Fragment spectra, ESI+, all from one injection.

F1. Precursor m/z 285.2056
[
x=69.0706 y=1024 "C5H9+"
x=81.0704 y=1934 "C6H9+"
x=83.0861 y=1143 "C6H11+"
x=93.0704 y=993 "C7H9+"
x=95.0860 y=2203 "C7H11+"
x=97.1016 y=1100 "C7H13+"
x=107.0859 y=1163 "C8H11+"
x=109.1015 y=1332 "C8H13+"
x=119.0857 y=1426 "C9H11+"
x=121.1014 y=1263 "C9H13+"
x=133.1013 y=1608 "C10H13+"
x=135.1168 y=1285 "C10H15+"
x=147.1168 y=1152 "C11H15+"
x=189.1637 y=1516 "C14H21+"
x=217.1950 y=1611
x=220.9536 y=1053
x=225.1272 y=1364
x=225.1846 y=4805 "C14H25O2+"
x=235.1695 y=2006 "C15H23O2+"
x=235.2056 y=1705
x=253.1797 y=10000 "C15H25O3+"
x=285.2044 y=953 "precursor"
]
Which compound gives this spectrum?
Ion C16H29O4+, likely [M+H]+ of C16H28O4; structure open. Estimated probability 0.91. Eluted at 9.2 min.

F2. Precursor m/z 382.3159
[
x=57.0706 y=1242 "C4H9+"
x=59.0499 y=10000 "C3H7O+"
x=81.0705 y=362
x=101.0966 y=428 "C6H13O+"
x=107.0858 y=293
x=115.1120 y=2230 "C7H15O+"
x=117.0911 y=984 "C6H13O2+"
x=173.1535 y=3467 "C10H21O2+"
x=175.1330 y=331
x=227.1431 y=278
x=231.1962 y=338
x=286.1803 y=622
x=287.1650 y=316
x=305.1742 y=515
x=318.2071 y=396
x=319.1894 y=305
x=333.1700 y=711
x=341.1551 y=956
x=347.1860 y=360
x=365.1960 y=533
x=365.2328 y=318
x=365.2889 y=1830
]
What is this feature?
Ion C19H44NO6+, likely [M+NH4]+ of C19H40O6; structure open. Class: Organooxygen compounds. Estimated probability 0.94. Eluted at 9.2 min.
Structure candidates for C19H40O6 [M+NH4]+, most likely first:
  5,8,11,14-tetramethyl-4,7,10,13,16-pentaoxaicosan-2-ol, CCCCOCC(C)OCC(C)OCC(C)OCC(C)OCC(C)O 21%
  CCCCOC(C)COC(C)COC(C)COC(C)COC(C)CO 10%
  CC(C)COC(C)COC(C)COC(C)COC(C)COC(C)CO 6%
  something else 63%

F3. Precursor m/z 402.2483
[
x=97.1015 y=1103 "C7H13+"
x=109.0651 y=3074 "C7H9O+"
x=123.0805 y=2637 "C8H11O+"
x=125.0598 y=3792 "C7H9O2+"
x=125.0962 y=1700 "C8H13O+"
x=151.0753 y=1383 "C9H11O2+"
x=153.0545 y=1781 "C8H9O3+"
x=183.1016 y=2019 "C10H15O3+"
x=185.0808 y=10000 "C9H13O4+"
x=203.1274 y=1163 "C10H19O4+"
x=257.1532 y=1058 "C17H21O2+"
x=265.1799 y=2595 "C16H25O3+"
x=275.1638 y=1267 "C17H23O3+"
x=303.1588 y=2781 "C18H23O4+"
x=307.1895 y=1212
x=317.1746 y=1382 "C19H25O4+"
x=321.1697 y=1340 "C18H25O5+"
x=335.1851 y=5464 "C19H27O5+"
x=349.2007 y=1707 "C20H29O5+"
x=353.1956 y=2563 "C19H29O6+"
x=367.2112 y=902 "C20H31O6+"
x=385.2220 y=2834 "C20H33O7+"
]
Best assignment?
Ion C20H36NO7+, likely [M+NH4]+ of C20H32O7; structure open. Estimated probability 0.98. Eluted at 9.2 min.

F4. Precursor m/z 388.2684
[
x=67.0549 y=1082 "C5H7+"
x=81.0705 y=1715 "C6H9+"
x=95.0859 y=2312 "C7H11+"
x=107.0860 y=2072 "C8H11+"
x=109.1015 y=2603 "C8H13+"
x=121.1014 y=1875 "C9H13+"
x=147.1169 y=1316 "C11H15+"
x=167.1068 y=1230 "C10H15O2+"
x=220.9586 y=2634
x=225.1636 y=1650 "C17H21+"
x=243.1743 y=2054 "C17H23O+"
x=261.1848 y=10000 "C17H25O2+"
x=263.2011 y=1787 "C17H27O2+"
x=275.2008 y=4124 "C18H27O2+"
x=279.1962 y=1479 "C17H27O3+"
x=289.1793 y=3604
x=307.1901 y=7759 "C18H27O4+"
x=321.2054 y=2269
x=339.2163 y=6602 "C19H31O5+"
x=347.1834 y=1522
x=353.2326 y=1245 "C20H33O5+"
x=388.2734 y=2910 "precursor"
]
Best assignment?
Ion C20H38NO6+, likely [M+NH4]+ of C20H34O6; structure open. Estimated probability 0.94. Eluted at 9.2 min.

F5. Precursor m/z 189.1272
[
x=69.0342 y=168
x=105.0702 y=120
x=119.0857 y=228 "C9H11+"
x=133.1012 y=210 "C10H13+"
x=143.0855 y=178
x=145.1011 y=733 "C11H13+"
x=147.0804 y=231 "C10H11O+"
x=147.1168 y=270 "C11H15+"
x=156.0933 y=1180 "C12H12+•"
x=159.1168 y=1093 "C12H15+"
x=161.0959 y=141
x=161.1324 y=145
x=171.1167 y=4751 "C13H15+"
x=174.1038 y=257
x=189.1273 y=10000 "precursor"
]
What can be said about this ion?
The ion is C13H17O+. Estimated probability 1.00. Eluted at 9.3 min.

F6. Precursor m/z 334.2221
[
x=69.0705 y=3521 "C5H9+"
x=83.0860 y=2793 "C6H11+"
x=97.0652 y=1254 "C6H9O+"
x=111.0807 y=6255 "C7H11O+"
x=125.0598 y=1466 "C7H9O2+"
x=125.0963 y=955 "C8H13O+"
x=129.0911 y=10000 "C7H13O2+"
x=139.0752 y=853 "C8H11O2+"
x=143.0702 y=6313 "C7H11O3+"
x=143.1067 y=3625 "C8H15O2+"
x=157.0859 y=3325 "C8H13O3+"
x=157.1220 y=1115 "C9H17O2+"
x=161.0808 y=1453 "C7H13O4+"
x=165.0544 y=2703 "C9H9O3+"
x=166.0579 y=2200
x=175.0964 y=9980 "C8H15O4+"
x=189.1120 y=5562 "C9H17O4+"
x=220.9568 y=1077
x=293.1719 y=4368
x=302.1740 y=1162
x=303.1806 y=1448 "C15H27O6+"
x=317.1960 y=946 "C16H29O6+"
]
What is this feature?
Ion C16H32NO6+, likely [M+NH4]+ of C16H28O6; structure open. Estimated probability 0.96. Eluted at 9.3 min.

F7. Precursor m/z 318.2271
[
x=95.0860 y=227
x=107.0859 y=273
x=113.0599 y=295
x=149.1325 y=218
x=167.1430 y=2063 "C11H19O+"
x=173.1324 y=257
x=191.1430 y=260
x=201.1273 y=450 "C14H17O+"
x=209.1535 y=541 "C13H21O2+"
x=218.0694 y=239
x=219.1379 y=654 "C14H19O2+"
x=237.1484 y=2208 "C14H21O3+"
x=241.1797 y=349
x=255.1588 y=10000 "C14H23O4+"
x=269.1745 y=3442 "C15H25O4+"
x=301.2007 y=263
]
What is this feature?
The ion is C16H32NO5+. Estimated probability 1.00. Eluted at 9.3 min.

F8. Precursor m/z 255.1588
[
x=81.0705 y=515 "C6H9+"
x=83.0497 y=708 "C5H7O+"
x=93.0703 y=564 "C7H9+"
x=95.0860 y=1104 "C7H11+"
x=97.0652 y=634 "C6H9O+"
x=107.0859 y=988 "C8H11+"
x=113.0600 y=782 "C6H9O2+"
x=121.1013 y=404 "C9H13+"
x=125.0599 y=873 "C7H9O2+"
x=141.0004 y=435
x=149.1325 y=1393 "C11H17+"
x=158.0269 y=451
x=167.1430 y=10000 "C11H19O+"
x=173.1325 y=568 "C13H17+"
x=181.1585 y=919 "C12H21O+"
x=191.1429 y=624 "C13H19O+"
x=195.1379 y=404 "C12H19O2+"
x=201.1273 y=827 "C14H17O+"
x=209.1535 y=1053 "C13H21O2+"
x=219.1378 y=780 "C14H19O2+"
x=237.1484 y=3582 "C14H21O3+"
x=255.1590 y=8555 "precursor"
]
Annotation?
The ion is C14H23O4+. Estimated probability 0.99. Eluted at 9.3 min.

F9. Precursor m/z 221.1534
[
x=81.0705 y=662 "C6H9+"
x=95.0860 y=1038 "C7H11+"
x=105.0702 y=1030 "C8H9+"
x=107.0859 y=834 "C8H11+"
x=109.1014 y=653 "C8H13+"
x=119.0857 y=2122 "C9H11+"
x=121.1014 y=687 "C9H13+"
x=123.0806 y=767 "C8H11O+"
x=133.1012 y=1719 "C10H13+"
x=137.0959 y=792 "C9H13O+"
x=147.0805 y=666 "C10H11O+"
x=147.1168 y=1262 "C11H15+"
x=151.0753 y=861 "C9H11O2+"
x=161.0961 y=1420 "C11H13O+"
x=161.1324 y=2061 "C12H17+"
x=165.0910 y=729 "C10H13O2+"
x=175.1480 y=3206 "C13H19+"
x=185.1325 y=826 "C14H17+"
x=189.0910 y=756
x=193.1588 y=3765 "C13H21O+"
x=203.1429 y=1868 "C14H19O+"
x=221.1534 y=10000 "precursor"
]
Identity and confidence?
The ion is C14H21O2+. Estimated probability 1.00. Eluted at 9.3 min.

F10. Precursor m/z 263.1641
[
x=81.0704 y=1830 "C6H9+"
x=93.0703 y=1444 "C7H9+"
x=95.0860 y=1741 "C7H11+"
x=107.0860 y=1914 "C8H11+"
x=119.0857 y=1653 "C9H11+"
x=121.1014 y=2598 "C9H13+"
x=133.1011 y=1436 "C10H13+"
x=135.1167 y=1584 "C10H15+"
x=147.1170 y=1603 "C11H15+"
x=161.0963 y=1447 "C11H13O+"
x=175.1480 y=1206 "C13H19+"
x=185.1324 y=1176 "C14H17+"
x=189.1274 y=2408 "C13H17O+"
x=203.1062 y=2018 "C13H15O2+"
x=203.1432 y=2559 "C14H19O+"
x=217.1586 y=1213 "C15H21O+"
x=217.1842 y=3333
x=217.1973 y=1830
x=231.1021 y=1447
x=231.1379 y=4834 "C15H19O2+"
x=245.1537 y=2051 "C16H21O2+"
x=263.1636 y=10000 "precursor"
]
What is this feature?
The ion is C16H23O3+. Estimated probability 1.00. Eluted at 9.3 min.

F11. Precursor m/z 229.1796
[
x=67.0549 y=477 "C5H7+"
x=69.0705 y=1390 "C5H9+"
x=71.0498 y=513 "C4H7O+"
x=81.0704 y=2373 "C6H9+"
x=83.0861 y=2145 "C6H11+"
x=87.0809 y=503 "C5H11O+"
x=93.0703 y=472 "C7H9+"
x=95.0860 y=5630 "C7H11+"
x=97.0652 y=438 "C6H9O+"
x=97.1015 y=553 "C7H13+"
x=105.0702 y=419 "C8H9+"
x=109.1015 y=1838 "C8H13+"
x=119.0857 y=385
x=121.1013 y=1522 "C9H13+"
x=133.1012 y=544 "C10H13+"
x=151.1481 y=3105 "C11H19+"
x=161.1324 y=2025 "C12H17+"
x=169.1588 y=625 "C11H21O+"
x=179.1429 y=418 "C12H19O+"
x=197.1535 y=613 "C12H21O2+"
x=215.1640 y=10000 "C12H23O3+"
x=215.9848 y=444
]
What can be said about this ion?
Ion C13H25O3+, likely [M+H]+ of C13H24O3; structure open. Class: Fatty Acyls. Estimated probability 0.99. Eluted at 9.3 min.

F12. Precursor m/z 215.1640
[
x=67.0549 y=770 "C5H7+"
x=69.0705 y=2258 "C5H9+"
x=71.0498 y=698 "C4H7O+"
x=81.0704 y=3464 "C6H9+"
x=83.0861 y=2952 "C6H11+"
x=87.0809 y=667 "C5H11O+"
x=93.0703 y=752 "C7H9+"
x=95.0860 y=8286 "C7H11+"
x=97.0652 y=667 "C6H9O+"
x=97.1016 y=737 "C7H13+"
x=105.0702 y=699 "C8H9+"
x=109.1015 y=2844 "C8H13+"
x=111.1171 y=627 "C8H15+"
x=119.0858 y=594 "C9H11+"
x=121.1013 y=2413 "C9H13+"
x=133.1012 y=665 "C10H13+"
x=142.0041 y=564
x=151.1481 y=4038 "C11H19+"
x=161.1324 y=2490 "C12H17+"
x=169.1586 y=800 "C11H21O+"
x=197.1534 y=621
x=215.1640 y=10000 "precursor"
]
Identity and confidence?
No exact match. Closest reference: Dodecanedioic acid, O=C(O)CCCCCCCCCCC(=O)O ([M+H-H2O]+ 213.1485), shifted by +2.0157 (+H2). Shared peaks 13, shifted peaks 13. Ion formula C12H23O3+. Most simply two more hydrogens (a reduced form), position undetermined. The link is tentative. May be an in-source fragment of F11. Eluted at 9.4 min.

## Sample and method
Source given for the study: environmental samples
Preparation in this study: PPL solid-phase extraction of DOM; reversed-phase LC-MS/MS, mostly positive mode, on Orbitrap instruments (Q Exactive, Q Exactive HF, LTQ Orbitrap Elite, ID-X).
Method: laboratory 8
Extract: PPL solid-phase extraction
Material: algae extract 15% in marine DOM
Data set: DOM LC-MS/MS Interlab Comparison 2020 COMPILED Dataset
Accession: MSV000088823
